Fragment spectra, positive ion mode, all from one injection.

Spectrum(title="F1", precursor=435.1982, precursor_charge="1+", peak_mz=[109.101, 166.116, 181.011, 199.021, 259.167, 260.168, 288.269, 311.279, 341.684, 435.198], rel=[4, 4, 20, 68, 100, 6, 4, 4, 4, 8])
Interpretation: C21H32NaO8+; most likely C21H32O8 as [M+Na]+. No structure assigned. Retention time: 5.4 min.
Peak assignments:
435.198 C21H32NaO8+ precursor
259.167 C15H24NaO2+
199.021 C6H8NaO6+
181.011 C6H6NaO5+

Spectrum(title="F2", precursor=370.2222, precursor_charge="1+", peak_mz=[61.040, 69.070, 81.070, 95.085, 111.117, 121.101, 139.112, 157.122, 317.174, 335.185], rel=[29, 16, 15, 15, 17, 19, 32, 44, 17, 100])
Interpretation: C19H32NO6+; most likely C19H28O6 as [M+NH4]+. No structure assigned. Retention time: 5.0 min.
Peak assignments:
335.185 C19H27O5+ (H2O + NH3 lost)
317.174 C19H25O4+ (2 H2O + NH3 lost)
157.122 C9H17O2+
139.112 C9H15O+
121.101 C9H13+
111.117 C8H15+
95.085 C7H11+
81.070 C6H9+
69.070 C5H9+

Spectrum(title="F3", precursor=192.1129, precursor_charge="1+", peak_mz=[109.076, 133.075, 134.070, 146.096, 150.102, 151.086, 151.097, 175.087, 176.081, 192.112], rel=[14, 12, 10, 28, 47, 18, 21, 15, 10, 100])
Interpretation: Composition C10H14N3O+; not identified further. Retention time: 11.7 min.
Peak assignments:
192.112 C10H14N3O+ precursor
176.081 C9H10N3O+ (CH4 lost)
175.087 C10H11N2O+ (NH3 lost)
151.086 C8H11N2O+ (C2H3N lost)
150.102 C8H12N3+ (C2H2O lost)
134.070 C7H8N3+ (C3H6O lost)
133.075 C8H9N2+ (C2H5NO lost)
109.076 C6H9N2+ (C4H5NO lost)

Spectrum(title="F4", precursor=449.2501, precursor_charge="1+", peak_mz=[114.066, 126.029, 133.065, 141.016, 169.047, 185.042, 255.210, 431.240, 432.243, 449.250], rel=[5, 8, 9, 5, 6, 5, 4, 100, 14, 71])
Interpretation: C23H38NaO7+; most likely C23H38O7 as [M+Na]+. No structure assigned. Retention time: 5.0 min.
Chance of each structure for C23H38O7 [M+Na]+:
CCCCCC(O)C=CC1C2CC(OO2)C1CC=CCCCC(=O)OCC(O)CO, p=0.10
2-glyceryl-prostaglandin H2, CCCCCC(O)C=CC1C2CC(OO2)C1CC=CCCCC(=O)OC(CO)CO, p=0.07
Prostaglandin E2-1-glyceryl ester, CCCCCC(O)C=CC1C(O)CC(=O)C1CC=CCCCC(=O)OCC(O)CO, p=0.05
none of these, p=0.78
Peak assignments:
449.250 C23H38NaO7+ precursor
431.240 C23H36NaO6+ (H2O lost)
255.210 C19H27+
185.042 C6H10NaO5+
169.047 C6H10NaO4+
141.016 C4H6NaO4+
133.065 C9H9O+

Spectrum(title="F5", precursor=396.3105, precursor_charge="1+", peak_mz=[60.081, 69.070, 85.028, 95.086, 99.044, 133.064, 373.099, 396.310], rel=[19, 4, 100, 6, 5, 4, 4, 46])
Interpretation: Composition C23H42NO4+; not identified further. Class: Fatty Acyls. Retention time: 5.8 min.
Peak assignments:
396.310 C23H42NO4+ precursor
133.064 C9H9O+
99.044 C5H7O2+
95.086 C7H11+
85.028 C4H5O2+
69.070 C5H9+
60.081 C3H10N+

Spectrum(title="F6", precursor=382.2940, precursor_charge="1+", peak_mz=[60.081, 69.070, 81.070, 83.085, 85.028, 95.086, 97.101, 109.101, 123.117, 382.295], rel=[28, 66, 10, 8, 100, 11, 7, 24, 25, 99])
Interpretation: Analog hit: CAR 18:2 | [M+H]+ | delta -42.0470 | -C3H6. So [M+H]+ of C22H39NO4. Probably C3H6 fewer (shorter chain); the site is not known. The link is tentative. Retention time: 5.3 min.
Peak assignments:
382.295 C22H40NO4+ precursor
123.117 C9H15+
109.101 C8H13+
97.101 C7H13+
95.086 C7H11+
85.028 C4H5O2+
83.085 C6H11+
81.070 C6H9+
69.070 C5H9+
60.081 C3H10N+

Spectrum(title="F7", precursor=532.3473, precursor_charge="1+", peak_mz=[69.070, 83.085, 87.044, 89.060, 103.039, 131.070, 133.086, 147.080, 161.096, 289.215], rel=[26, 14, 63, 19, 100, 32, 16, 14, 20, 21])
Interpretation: C27H50NO9+; most likely C27H46O9 as [M+NH4]+. No structure assigned. Retention time: 5.1 min.
Peak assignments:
289.215 C19H29O2+
161.096 C11H13O+
147.080 C10H11O+
133.086 C6H13O3+
131.070 C6H11O3+
103.039 C4H7O3+
89.060 C4H9O2+
87.044 C4H7O2+
83.085 C6H11+
69.070 C5H9+

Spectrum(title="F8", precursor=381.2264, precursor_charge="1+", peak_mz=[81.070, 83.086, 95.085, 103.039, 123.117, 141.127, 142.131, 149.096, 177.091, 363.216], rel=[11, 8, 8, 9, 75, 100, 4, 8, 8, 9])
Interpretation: Best ion formula, uncertain: C21H33O6+. Retention time: 5.2 min.
Peak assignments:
363.216 C21H31O5+ (H2O lost)
177.091 C11H13O2+
149.096 C10H13O+
141.127 C9H17O+
123.117 C9H15+
103.039 C4H7O3+
95.085 C7H11+
83.086 C6H11+
81.070 C6H9+

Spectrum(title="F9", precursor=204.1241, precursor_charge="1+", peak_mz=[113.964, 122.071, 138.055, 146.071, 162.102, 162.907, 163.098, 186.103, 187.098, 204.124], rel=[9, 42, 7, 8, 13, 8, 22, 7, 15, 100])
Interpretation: Composition C10H14N5+; not identified further. Retention time: 11.8 min.
Peak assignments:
204.124 C10H14N5+ precursor
187.098 C10H11N4+ (NH3 lost)
163.098 C8H11N4+ (C2H3N lost)
162.102 C9H12N3+ (CH2N2 lost)
146.071 C8H8N3+ (C2H6N2 lost)
122.071 C6H8N3+ (C4H6N2 lost)

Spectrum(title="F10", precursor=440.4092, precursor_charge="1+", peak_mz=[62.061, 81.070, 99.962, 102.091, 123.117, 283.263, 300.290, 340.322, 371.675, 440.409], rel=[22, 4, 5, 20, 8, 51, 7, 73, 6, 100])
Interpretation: C27H54NO3+; most likely C27H53NO3 as [M+H]+. No structure assigned. Retention time: 6.8 min.
Chance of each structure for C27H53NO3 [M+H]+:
CCCCCCCCCCCCCCCC(=O)OCCN1C(C)(C)CC(O)CC1(C)C (in silico), p=0.20
none of these, p=0.80
Peak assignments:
440.409 C27H54NO3+ precursor
340.322 C21H42NO2+
300.290 C18H38NO2+
283.263 C18H35O2+
123.117 C9H15+
102.091 C5H12NO+
81.070 C6H9+
62.061 C2H8NO+

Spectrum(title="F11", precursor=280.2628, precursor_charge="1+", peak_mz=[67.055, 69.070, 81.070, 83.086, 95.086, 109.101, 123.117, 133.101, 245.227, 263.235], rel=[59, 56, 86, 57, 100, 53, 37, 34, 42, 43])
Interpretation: Composition C18H34NO+; not identified further. Class: Fatty Acyls. Retention time: 5.9 min.
Peak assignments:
245.227 C18H29+ (H2O + NH3 lost)
133.101 C10H13+
123.117 C9H15+
109.101 C8H13+
95.086 C7H11+
83.086 C6H11+
81.070 C6H9+
69.070 C5H9+
67.055 C5H7+

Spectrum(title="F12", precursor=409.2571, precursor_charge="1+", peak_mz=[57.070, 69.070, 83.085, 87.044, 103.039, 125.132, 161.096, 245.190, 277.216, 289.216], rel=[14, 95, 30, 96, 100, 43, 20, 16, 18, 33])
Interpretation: Best ion formula, uncertain: C23H37O6+. Retention time: 5.1 min.
Peak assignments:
289.216 C19H29O2+
277.216 C18H29O2+
245.190 C17H25O+
161.096 C11H13O+
125.132 C9H17+
103.039 C4H7O3+
87.044 C4H7O2+
83.085 C6H11+
69.070 C5H9+
57.070 C4H9+

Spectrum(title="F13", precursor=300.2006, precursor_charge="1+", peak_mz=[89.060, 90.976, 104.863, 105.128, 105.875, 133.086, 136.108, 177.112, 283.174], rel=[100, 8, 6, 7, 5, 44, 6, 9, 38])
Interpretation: Hexaethylene glycol, OCCOCCOCCOCCOCCOCCO or a close isomer (C12H26O7, [M+NH4]+). Class: Organooxygen compounds. Retention time: 11.7 min.
Chance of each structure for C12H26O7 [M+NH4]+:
Hexaethylene glycol, OCCOCCOCCOCCOCCOCCO, p=0.46
none of these, p=0.54
Peak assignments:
283.174 C12H27O7+ (NH3 lost)
133.086 C6H13O3+
89.060 C4H9O2+

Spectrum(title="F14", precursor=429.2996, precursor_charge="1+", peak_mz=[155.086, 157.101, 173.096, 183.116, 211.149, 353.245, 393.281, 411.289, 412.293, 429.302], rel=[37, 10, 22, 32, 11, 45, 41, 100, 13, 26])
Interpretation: Composition C27H41O4+; not identified further. Class: Steroids and steroid derivatives. Retention time: 6.1 min.
Peak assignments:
429.302 C27H41O4+ precursor
411.289 C27H39O3+ (H2O lost)
211.149 C16H19+
183.116 C14H15+
173.096 C12H13O+
157.101 C12H13+
155.086 C12H11+

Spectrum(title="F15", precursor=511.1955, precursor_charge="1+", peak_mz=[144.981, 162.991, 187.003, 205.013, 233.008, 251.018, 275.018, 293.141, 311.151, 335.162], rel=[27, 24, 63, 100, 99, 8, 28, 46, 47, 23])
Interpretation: Unknown. Retention time: 5.4 min.

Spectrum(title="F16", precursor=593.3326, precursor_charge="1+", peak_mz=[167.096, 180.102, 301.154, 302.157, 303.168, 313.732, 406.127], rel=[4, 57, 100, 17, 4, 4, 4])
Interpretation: C33H45N4O6+; most likely C33H44N4O6 as [M+H]+. No structure assigned. Class: Tetrapyrroles and derivatives. Retention time: 6.5 min.
Chance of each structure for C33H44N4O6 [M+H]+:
Urobilinogen, CCC1=C(C)C(Cc2[nH]c(Cc3[nH]c(CC4NC(=O)C(C)=C4CC)c(C)c3CCC(=O)O)c(CCC(=O)O)c2C)NC1=O, p=0.45
none of these, p=0.55
Peak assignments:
406.127 C23H20NO6+
301.154 C17H21N2O3+
180.102 C10H14NO2+

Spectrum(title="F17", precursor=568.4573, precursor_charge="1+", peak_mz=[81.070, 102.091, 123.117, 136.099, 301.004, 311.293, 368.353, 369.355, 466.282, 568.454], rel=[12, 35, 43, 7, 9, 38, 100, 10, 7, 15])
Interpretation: C33H62NO6+; most likely C33H61NO6 as [M+H]+. No structure assigned. Class: Fatty Acyls. Retention time: 7.5 min.
Chance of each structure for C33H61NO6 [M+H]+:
CCCCCCCCCCCCCCCCCC(=O)OCCN1C(C)(C)CC(OC(=O)CCC(=O)O)CC1(C)C (in silico), p=0.22
none of these, p=0.78
Peak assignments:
568.454 C33H62NO6+ precursor
368.353 C23H46NO2+
311.293 C20H39O2+
123.117 C9H15+
102.091 C5H12NO+
81.070 C6H9+

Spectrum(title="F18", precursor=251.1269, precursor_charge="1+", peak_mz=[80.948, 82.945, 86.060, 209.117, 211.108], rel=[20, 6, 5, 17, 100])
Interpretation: Unknown. Retention time: 8.8 min.

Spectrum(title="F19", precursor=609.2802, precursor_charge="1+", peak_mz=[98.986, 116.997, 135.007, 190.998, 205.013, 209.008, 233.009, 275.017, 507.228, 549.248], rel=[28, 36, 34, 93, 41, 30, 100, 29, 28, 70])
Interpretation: Unknown. Retention time: 5.8 min.

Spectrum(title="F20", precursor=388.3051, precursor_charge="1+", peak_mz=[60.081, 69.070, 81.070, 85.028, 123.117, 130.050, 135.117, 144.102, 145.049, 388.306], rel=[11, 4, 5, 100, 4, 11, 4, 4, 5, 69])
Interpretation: Fragments are those of a acylcarnitine. Mass fits CAR 14:0;O, C21H41NO5, as [M+H]+. Retention time: 5.3 min.
Peak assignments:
388.306 C21H42NO5+ precursor
145.049 C6H9O4+
144.102 C7H14NO2+
130.050 C5H8NO3+
123.117 C9H15+
85.028 C4H5O2+
81.070 C6H9+
60.081 C3H10N+

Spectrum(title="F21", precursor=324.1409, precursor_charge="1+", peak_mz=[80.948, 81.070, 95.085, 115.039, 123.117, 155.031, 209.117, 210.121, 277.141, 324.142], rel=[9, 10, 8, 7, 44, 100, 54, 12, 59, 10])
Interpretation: C14H23NNaO6+; most likely C14H23NO6 as [M+Na]+. No structure assigned. Class: Fatty Acyls. Retention time: 5.5 min.
Peak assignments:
324.142 C14H23NNaO6+ precursor
209.117 C12H17O3+
155.031 C5H8NaO4+
123.117 C9H15+
115.039 C5H7O3+
95.085 C7H11+
81.070 C6H9+

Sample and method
Organism or sample type: Homo sapiens
Mass spectrometer: Q Exactive
Preparation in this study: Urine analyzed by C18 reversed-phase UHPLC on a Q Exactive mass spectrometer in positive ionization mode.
Method: C18 RP-UHPLC positive mode, Q Exactive
Clinical group: type 1 diabetes
Material: urine
Study: SEED Grants - - Urine
Keywords: GNPS, Urine, SEED Grants, Metabolomics
Repository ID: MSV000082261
